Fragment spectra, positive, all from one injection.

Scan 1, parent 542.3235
- Vs, above 50% of base peak: 184.0730 [C5H15NO4P+] 104.1068 [C5H14NO+] 86.0962 [C5H12N+]
- S, 15-50%: 542.3228 [C28H49NO7P+ (precursor)] 124.9996 [C2H6O4P+] 60.0809 [C3H10N+]
- M, 4-15%: 524.3128 [C28H47NO6P+ (H2O lost)] 71.0729
Identity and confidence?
[M+H]+ of LPC 20:5, C28H48NO7P (rule-based lipid annotation). Double-bond position and branching are not determined. RT 419 s.

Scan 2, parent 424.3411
- Vs, above 50% of base peak: 424.3411 [C25H46NO4+ (precursor)] 85.0283 [C4H5O2+]
- M, 4-15%: 83.0854 [C6H11+] 69.0699 [C5H9+] 60.0809 [C3H10N+] 55.0545 [C4H7+]
What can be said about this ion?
Ion formula C25H46NO4+; adduct and structure open. Class: Fatty Acyls. RT 421 s.

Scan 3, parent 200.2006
- Vs, above 50% of base peak: 200.2006 [C12H26NO+ (precursor)]
- S, 15-50%: 130.1589 [C8H20N+ (C4H6O lost)]
- M, 4-15%: 144.1381 [C8H18NO+ (C4H8 lost)] 91.0665 88.0755 [C4H10NO+] 74.0963 [C4H12N+] 71.0491 [C4H7O+] 70.0651 [C4H8N+] 57.0700 [C4H9+]
What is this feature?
C12H26NO+; most likely C12H25NO as [M+H]+. No structure assigned. RT 422 s.
Candidates for C12H25NO [M+H]+, with the chance of each: N,N-dibutylbutanamide, CCCCN(CCCC)C(=O)CCC: 47%; other: 53%

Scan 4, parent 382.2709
- Vs, above 50% of base peak: 284.2943 [C18H38NO+ (H3PO4 lost)] 266.2837
- S, 15-50%: 382.2713 [C18H41NO5P+ (precursor)] 67.0542 59.0492
- M, 4-15%: 173.1533 109.1010 97.1008 95.0853 [C7H11+] 91.0633 83.0854 81.0698 [C6H9+] 70.0650 69.0697 60.0444 [C2H6NO+] 57.0701 56.0496 55.0544
Identity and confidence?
Level 3: C18H40NO5P | [M+H]+ | SPBP 18:0;O2 or isomer. Belongs to sphingoid base phosphate. RT 424 s.

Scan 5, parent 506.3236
- Vs, above 50% of base peak: 184.0731 [C5H15NO4P+] 104.1068 [C5H14NO+] 86.0963 [C5H12N+]
- S, 15-50%: 506.3230 [C25H49NO7P+ (precursor)] 124.9997 [C2H6O4P+] 60.0809 [C3H10N+]
- M, 4-15%: 488.3118 [C25H47NO6P+ (H2O lost)] 71.0729
Identity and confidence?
Level 3: LPC 17:2 | C25H48NO7P | [M+H]+. The chain is known only by its carbons and double bonds. RT 424 s.

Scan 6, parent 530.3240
- Vs, above 50% of base peak: 184.0730 [C5H15NO4P+] 104.1068 [C5H14NO+]
- S, 15-50%: 530.3232 [C27H49NO7P+ (precursor)] 124.9997 [C2H6O4P+] 86.0962 [C5H12N+] 60.0809 [C3H10N+]
- M, 4-15%: 512.3111 91.0635 71.0730
What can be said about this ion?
lysophosphatidylcholine; LPC 19:4; C27H48NO7P; [M+H]+. RT 424 s.

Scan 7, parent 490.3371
- Vs, above 50% of base peak: 455.2992 [C25H43O7+ (H2O + NH3 lost)] 285.2053 [C16H29O4+] 69.0698 [C5H9+]
- S, 15-50%: 257.1744 [C14H25O4+] 217.1429 [C11H21O4+] 189.1117 [C9H17O4+] 135.1167 [C10H15+] 125.0961 [C8H13O+] 107.0853 [C8H11+] 97.1010 [C7H13+] 55.0544 [C4H7+]
- M, 4-15%: 153.1272 [C10H17O+] 97.0648 [C6H9O+] 95.0853 [C7H11+] 93.0699 [C7H9+] 91.0672 83.0855 [C6H11+] 81.0697 [C6H9+] 79.0541 [C6H7+] 67.0543 [C5H7+]
Which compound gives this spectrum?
C25H48NO8+; most likely C25H44O8 as [M+NH4]+. No structure assigned. RT 431 s.
Candidates for C25H44O8 [M+NH4]+, with the chance of each: CC(C)(COC(=O)CCCCCCCCCC(=O)O)COC(=O)CCCCCCCC(=O)O (in silico): 14%; CC(C)(COC(=O)CCCCCCCCC(=O)O)COC(=O)CCCCCCCCC(=O)O: 7%; other: 79%

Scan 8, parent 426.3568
- Vs, above 50% of base peak: 426.3568 [C25H48NO4+ (precursor)] 85.0283 [C4H5O2+]
- M, 4-15%: 60.0809 [C3H10N+]
Identity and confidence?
Ion formula C25H48NO4+; adduct and structure open. Class: Fatty Acyls. RT 436 s.

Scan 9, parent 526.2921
- Vs, above 50% of base peak: 385.2726 [C25H37O3+] 62.0601 [C2H8NO+]
- S, 15-50%: 131.0856 [C10H11+] 119.0854 [C9H11+] 105.0697 [C8H9+] 98.9840 [H4O4P+] 95.0854 [C7H11+] 93.0698 [C7H9+] 91.0541 [C7H7+] 81.0698 [C6H9+] 79.0541 [C6H7+] 67.0542 [C5H7+]
- M, 4-15%: 526.2920 [C27H45NO7P+ (precursor)] 508.2819 [C27H43NO6P+ (H2O lost)] 354.2778 [C24H36NO+] 216.0616 198.0522 [C5H13NO5P+] 173.0210 [C3H10O6P+] 171.1162 [C13H15+] 169.1010 [C13H13+] 159.1164 [C12H15+] 157.1013 [C12H13+] 155.0852 [C12H11+] 147.1172 [C11H15+] 145.1007 [C11H13+] 143.0853 [C11H11+] 133.1010 [C10H13+] 129.0695 [C10H9+] 121.1008 [C9H13+] 117.0697 [C9H9+] 109.1010 [C8H13+] 107.0856 [C8H11+] 95.0489 [C6H7O+] 69.0698 [C5H9+] 57.0337 [C3H5O+] 55.0544 [C4H7+]
What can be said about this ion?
[M+H]+ of LPE 22:6, C27H44NO7P (rule-based lipid annotation). The chain is known only by its carbons and double bonds. RT 436 s.

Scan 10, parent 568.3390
- Vs, above 50% of base peak: 184.0731 [C5H15NO4P+] 104.1068 [C5H14NO+] 86.0963 [C5H12N+]
- S, 15-50%: 568.3386 [C30H51NO7P+ (precursor)] 124.9997 [C2H6O4P+] 60.0809 [C3H10N+]
- M, 4-15%: 550.3287 [C30H49NO6P+ (H2O lost)] 71.0728
What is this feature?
Lipid: LPC 22:6 (C30H50NO7P, [M+H]+). Double-bond position and branching are not determined. RT 436 s.

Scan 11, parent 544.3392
- Vs, above 50% of base peak: 184.0732 [C5H15NO4P+] 104.1069 [C5H14NO+] 86.0963 [C5H12N+]
- S, 15-50%: 544.3389 [C28H51NO7P+ (precursor)] 124.9997 [C2H6O4P+] 60.0809 [C3H10N+]
- M, 4-15%: 526.3284 [C28H49NO6P+ (H2O lost)] 71.0729
What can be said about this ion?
Lipid: LPC 20:4 (C28H50NO7P, [M+H]+). Double-bond position and branching are not determined. RT 440 s.

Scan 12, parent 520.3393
- Vs, above 50% of base peak: 184.0732 [C5H15NO4P+] 104.1069 [C5H14NO+] 86.0963 [C5H12N+]
- S, 15-50%: 520.3391 [C26H51NO7P+ (precursor)] 124.9997 [C2H6O4P+] 60.0809 [C3H10N+]
- M, 4-15%: 502.3282 [C26H49NO6P+ (H2O lost)] 71.0729
Which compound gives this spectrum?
Fragments are those of a lysophosphatidylcholine. Mass fits LPC 18:2, C26H50NO7P, as [M+H]+. The chain is known only by its carbons and double bonds. RT 440 s.

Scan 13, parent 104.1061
- Vs, above 50% of base peak: 104.1069 [C5H14NO+ (precursor)]
- S, 15-50%: 58.0653 [C3H8N+ (C2H6O lost)]
- M, 4-15%: 92.9342 60.0810 [C3H10N+ (C2H4O lost)] 57.0365
Annotation?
Ion formula C5H14NO+; adduct and structure open. Class: Organonitrogen compounds. RT 441 s.

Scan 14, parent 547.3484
- Vs, above 50% of base peak: 184.0732 [C5H15NO4P+] 104.1069 [C5H14NO+] 86.0963 [C5H12N+]
- S, 15-50%: 186.0776 185.0769 124.9997 [C2H6O4P+] 105.1102 60.0809 [C3H10N+]
- M, 4-15%: 547.3464 [C27H52N2O7P+ (precursor)] 528.3347 127.0042 106.1114 98.9837 [H4O4P+] 87.0996 71.0730
Identity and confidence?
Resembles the [M+H]+ spectrum of LPC 20:3 (m/z 546.3554); the precursor differs by +N -CH. Formula C27H51N2O7P, [M+H]+. Treat the relationship as a lead only. RT 443 s.

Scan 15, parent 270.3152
- Vs, above 50% of base peak: 270.3151 [C18H40N+ (precursor)]
- S, 15-50%: 71.0855 [C5H11+] 57.0701 [C4H9+]
- M, 4-15%: 85.1011 [C6H13+]
- W, below 4%: 91.0667
Best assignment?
Ion formula C18H40N+; adduct and structure open. Class: Organonitrogen compounds. RT 446 s.

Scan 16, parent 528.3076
- Vs, above 50% of base peak: 387.2886 [C25H39O3+] 62.0602 [C2H8NO+]
- S, 15-50%: 105.0698 [C8H9+] 98.9842 [H4O4P+] 93.0699 [C7H9+] 91.0541 [C7H7+] 81.0698 [C6H9+] 79.0541 [C6H7+] 67.0543 [C5H7+]
- M, 4-15%: 528.3087 [C27H47NO7P+ (precursor)] 510.2948 356.2945 [C24H38NO+] 216.0637 [C5H15NO6P+] 175.1483 [C13H19+] 171.1173 [C13H15+] 147.1179 145.1014 [C11H13+] 143.0849 [C11H11+] 135.1167 [C10H15+] 133.1009 [C10H13+] 131.0855 [C10H11+] 121.1010 [C9H13+] 119.0854 [C9H11+] 117.0698 [C9H9+] 109.1009 [C8H13+] 107.0855 [C8H11+] 95.0855 [C7H11+] 91.0657 83.0854 [C6H11+] 69.0698 [C5H9+] 55.0545 [C4H7+]
What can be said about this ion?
Level 3: LPE 22:5 | C27H46NO7P | [M+H]+. RT 447 s.

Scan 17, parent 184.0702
- Vs, above 50% of base peak: 184.0732 [C5H15NO4P+ (precursor)] 124.9997 [C2H6O4P+ (C3H9N lost)] 86.0963 [C5H12N+ (H3PO4 lost)]
- S, 15-50%: 60.0809 [C3H10N+]
- M, 4-15%: 141.9829 98.9842 [H4O4P+ (C5H11N lost)] 71.0729
- W, below 4%: 118.9673 104.1069 [C5H14NO+ (HPO3 lost)] 91.0646
Best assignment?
Ion formula C5H15NO4P+; adduct and structure open. RT 447 s.

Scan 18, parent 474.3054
- Vs, above 50% of base peak: 457.2787 [C24H41O8+ (NH3 lost)] 129.0546 [C6H9O3+] 111.0439 [C6H7O2+] 101.0597 [C5H9O2+] 83.0854 [C6H11+] 55.0544 [C4H7+]
- S, 15-50%: 439.2685 [C24H39O7+ (H2O + NH3 lost)] 357.1918 229.1432 [C12H21O4+] 211.1330 [C12H19O3+] 147.0649 [C6H11O4+] 83.0490 [C5H7O+]
- M, 4-15%: 421.2557 339.1792 329.2308 [C18H33O5+] 193.1217 [C12H17O2+] 141.0908 [C8H13O2+] 101.0963 [C6H13O+] 91.0640 71.0491 [C4H7O+] 59.0494 [C3H7O+]
Identity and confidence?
C24H44NO8+; most likely C24H40O8 as [M+NH4]+. No structure assigned. RT 450 s.
Candidates for C24H40O8 [M+NH4]+, with the chance of each: O=C1CCCCC(=O)OCCCCCCOC(=O)CCCCC(=O)OCCCCCCO1 (in silico): 20%; other: 80%

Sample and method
Source: Mus musculus
Acquired on: Q Exactive
Sample: extract: 70% methanol; genotype: wild type; material: blood serum
Project: BAAT knockout mouse metabolome
